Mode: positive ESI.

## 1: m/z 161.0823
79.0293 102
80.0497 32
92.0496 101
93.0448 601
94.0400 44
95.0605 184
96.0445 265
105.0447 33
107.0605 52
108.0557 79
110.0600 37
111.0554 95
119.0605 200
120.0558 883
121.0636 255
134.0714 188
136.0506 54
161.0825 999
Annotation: Composition C8H9N4+; not identified further. It comes off at 29 s.
Peak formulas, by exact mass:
79.0293 = C4H3N2+ (loss of C4H6N2)
92.0496 = C6H6N+ (loss of C2H3N3)
93.0448 = C5H5N2+ (loss of C3H4N2)
94.0400 = C4H4N3+ (loss of C4H5N)
95.0605 = C5H7N2+ (loss of C3H2N2)
107.0605 = C6H7N2+ (loss of C2H2N2)
108.0557 = C5H6N3+ (loss of C3H3N)
119.0605 = C7H7N2+ (loss of CH2N2)
120.0558 = C6H6N3+ (loss of C2H3N)
121.0636 = C6H7N3+•
134.0714 = C7H8N3+ (loss of HCN)
161.0825 = C8H9N4+ (precursor)

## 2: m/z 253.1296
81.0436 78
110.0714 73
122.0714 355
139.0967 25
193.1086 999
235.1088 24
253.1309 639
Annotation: Composition C11H17N4O3+; not identified further. It comes off at 63 s.
Possible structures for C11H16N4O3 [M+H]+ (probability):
CC(=O)OCCC(=O)NCc1cnc(C)nc1N (in silico): 13%
other: 87%
Peak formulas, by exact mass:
110.0714 = C5H8N3+
122.0714 = C6H8N3+
193.1086 = C9H13N4O+ (loss of C2H4O2)
253.1309 = C11H17N4O3+ (precursor)

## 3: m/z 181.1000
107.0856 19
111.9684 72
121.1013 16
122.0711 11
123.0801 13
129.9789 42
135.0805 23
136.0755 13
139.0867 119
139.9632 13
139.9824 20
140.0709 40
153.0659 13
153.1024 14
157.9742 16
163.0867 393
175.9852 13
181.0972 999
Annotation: Composition C9H13N2O2+; not identified further. It comes off at 65 s.
Peak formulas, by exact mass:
107.0856 = C8H11+ (loss of CH2N2O2)
139.0867 = C7H11N2O+ (loss of C2H2O)
140.0709 = C7H10NO2+ (loss of C2H3N)
163.0867 = C9H11N2O+ (loss of H2O)
181.0972 = C9H13N2O2+ (precursor)

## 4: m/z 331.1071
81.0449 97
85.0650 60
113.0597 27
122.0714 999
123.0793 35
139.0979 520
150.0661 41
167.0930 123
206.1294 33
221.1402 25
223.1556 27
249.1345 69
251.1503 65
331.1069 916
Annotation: Ion C12H19N4O5S+, likely [M+H]+ of C12H18N4O5S; structure open. It comes off at 51 s.
Possible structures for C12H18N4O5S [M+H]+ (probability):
CC(=C(CCO)S(=O)(=O)O)N(C=O)Cc1cnc(C)nc1N: 34%
other: 66%
Peak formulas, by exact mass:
81.0449 = C4H5N2+
85.0650 = C5H9O+
122.0714 = C6H8N3+
139.0979 = C6H11N4+
150.0661 = C7H8N3O+
167.0930 = C7H11N4O+
249.1345 = C12H17N4O2+ (loss of H2O3S)
251.1503 = C12H19N4O2+ (loss of SO3)
331.1069 = C12H19N4O5S+ (precursor)

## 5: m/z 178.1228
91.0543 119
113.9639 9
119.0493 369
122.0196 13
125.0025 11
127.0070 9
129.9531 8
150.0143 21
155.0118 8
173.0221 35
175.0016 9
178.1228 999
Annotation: Composition C11H16NO+; not identified further. It comes off at 63 s.
Possible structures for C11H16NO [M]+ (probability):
trimethyl(phenacyl)azanium, C[N+](C)(C)CC(=O)c1ccccc1: 51%
other: 49%
Peak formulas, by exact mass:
91.0543 = C7H7+ (loss of C4H9NO)
119.0493 = C8H7O+ (loss of C3H9N)
178.1228 = C11H16NO+ (precursor)

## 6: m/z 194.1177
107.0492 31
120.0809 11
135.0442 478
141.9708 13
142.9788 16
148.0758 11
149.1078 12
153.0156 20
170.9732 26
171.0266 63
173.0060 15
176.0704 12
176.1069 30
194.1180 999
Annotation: Composition C11H16NO2+; not identified further. It comes off at 60 s.
Peak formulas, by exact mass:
107.0492 = C7H7O+ (loss of C4H9NO)
135.0442 = C8H7O2+ (loss of C3H9N)
176.1069 = C11H14NO+ (loss of H2O)
194.1180 = C11H16NO2+ (precursor)

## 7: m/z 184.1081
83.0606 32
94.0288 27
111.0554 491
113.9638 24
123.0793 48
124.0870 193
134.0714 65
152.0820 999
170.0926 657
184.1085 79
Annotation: Ion C8H14N3O2+, likely [M+H]+ of C8H13N3O2; structure open. It comes off at 66 s.
Peak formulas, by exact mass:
111.0554 = C5H7N2O+ (loss of C3H7NO)
124.0870 = C6H10N3+ (loss of C2H4O2)
134.0714 = C7H8N3+ (loss of CH6O2)
152.0820 = C7H10N3O+ (loss of CH4O)
170.0926 = C7H12N3O2+ (loss of CH2)
184.1085 = C8H14N3O2+ (precursor)

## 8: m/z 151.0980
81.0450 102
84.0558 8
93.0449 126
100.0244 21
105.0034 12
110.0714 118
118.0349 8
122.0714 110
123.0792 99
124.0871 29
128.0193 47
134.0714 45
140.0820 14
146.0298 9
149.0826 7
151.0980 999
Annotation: Composition C7H11N4+; not identified further. It comes off at 37 s.
Peak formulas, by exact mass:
81.0450 = C4H5N2+ (loss of C3H6N2)
84.0558 = C3H6N3+ (loss of C4H5N)
93.0449 = C5H5N2+ (loss of C2H6N2)
110.0714 = C5H8N3+ (loss of C2H3N)
122.0714 = C6H8N3+ (loss of CH3N)
123.0792 = C6H9N3+•
124.0871 = C6H10N3+ (loss of HCN)
134.0714 = C7H8N3+ (loss of NH3)
151.0980 = C7H11N4+ (precursor)

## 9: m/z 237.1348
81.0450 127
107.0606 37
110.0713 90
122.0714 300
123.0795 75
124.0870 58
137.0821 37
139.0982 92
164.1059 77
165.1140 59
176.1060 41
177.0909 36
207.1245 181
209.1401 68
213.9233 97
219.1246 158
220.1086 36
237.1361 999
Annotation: Composition C11H17N4O2+; not identified further. It comes off at 52 s.
Peak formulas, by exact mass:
81.0450 = C4H5N2+
107.0606 = C6H7N2+
110.0713 = C5H8N3+
122.0714 = C6H8N3+
123.0795 = C6H9N3+•
124.0870 = C6H10N3+
137.0821 = C6H9N4+
139.0982 = C6H11N4+ (loss of C5H6O2)
164.1059 = C8H12N4+•
165.1140 = C8H13N4+ (loss of C3H4O2)
176.1060 = C9H12N4+•
207.1245 = C10H15N4O+ (loss of CH2O)
209.1401 = C10H17N4O+ (loss of CO)
219.1246 = C11H15N4O+ (loss of H2O)
220.1086 = C11H14N3O2+ (loss of NH3)
237.1361 = C11H17N4O2+ (precursor)

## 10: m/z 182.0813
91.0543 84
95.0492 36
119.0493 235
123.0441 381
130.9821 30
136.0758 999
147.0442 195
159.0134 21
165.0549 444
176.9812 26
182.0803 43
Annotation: Tyrosine, C9H11NO3, [M+H]+, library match (level 2). SMILES c1cc(O)ccc1CC(N)C(=O)O. Compound class: Carboxylic acids and derivatives. It comes off at 54 s.
Peak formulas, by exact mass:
91.0543 = C7H7+ (loss of C2H5NO3)
95.0492 = C6H7O+ (loss of C3H5NO2)
119.0493 = C8H7O+ (loss of CH5NO2)
123.0441 = C7H7O2+ (loss of C2H5NO)
136.0758 = C8H10NO+ (loss of CH2O2)
147.0442 = C9H7O2+ (loss of H2O + NH3)
165.0549 = C9H9O3+ (loss of NH3)
182.0803 = C9H12NO3+ (precursor)

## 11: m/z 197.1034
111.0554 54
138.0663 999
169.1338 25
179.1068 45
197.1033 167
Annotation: Ion C8H13N4O2+, likely [M+H]+ of C8H12N4O2; structure open. It comes off at 47 s.
Peak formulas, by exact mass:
111.0554 = C5H7N2O+ (loss of C3H6N2O)
138.0663 = C6H8N3O+ (loss of C2H5NO)
197.1033 = C8H13N4O2+ (precursor)

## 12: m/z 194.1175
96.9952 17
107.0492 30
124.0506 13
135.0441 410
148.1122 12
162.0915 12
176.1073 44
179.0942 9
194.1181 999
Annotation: Ion C11H16NO2+, likely [M+H]+ of C11H15NO2; structure open. It comes off at 38 s.
Possible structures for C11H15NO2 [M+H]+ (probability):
2-phenyl-2-(propylamino)acetic acid, CCCNC(C(=O)O)c1ccccc1: 14%
2-phenyl-2-(trimethylazaniumyl)acetate, C[N+](C)(C)C(C(=O)[O-])c1ccccc1: 7%
other: 79%
Peak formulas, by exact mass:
107.0492 = C7H7O+ (loss of C4H9NO)
135.0441 = C8H7O2+ (loss of C3H9N)
176.1073 = C11H14NO+ (loss of H2O)
194.1181 = C11H16NO2+ (precursor)

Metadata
MS platform: Q-Exactive
Preparation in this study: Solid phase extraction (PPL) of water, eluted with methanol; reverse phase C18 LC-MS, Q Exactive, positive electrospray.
Material: culture dissolved organic matter
Run type: medium control
Extract: filtered (DOM)
Study: Pseudonitzschia Metabolomes
Keywords: Pseudonitzschia, DOM, Non-targted metabolomics
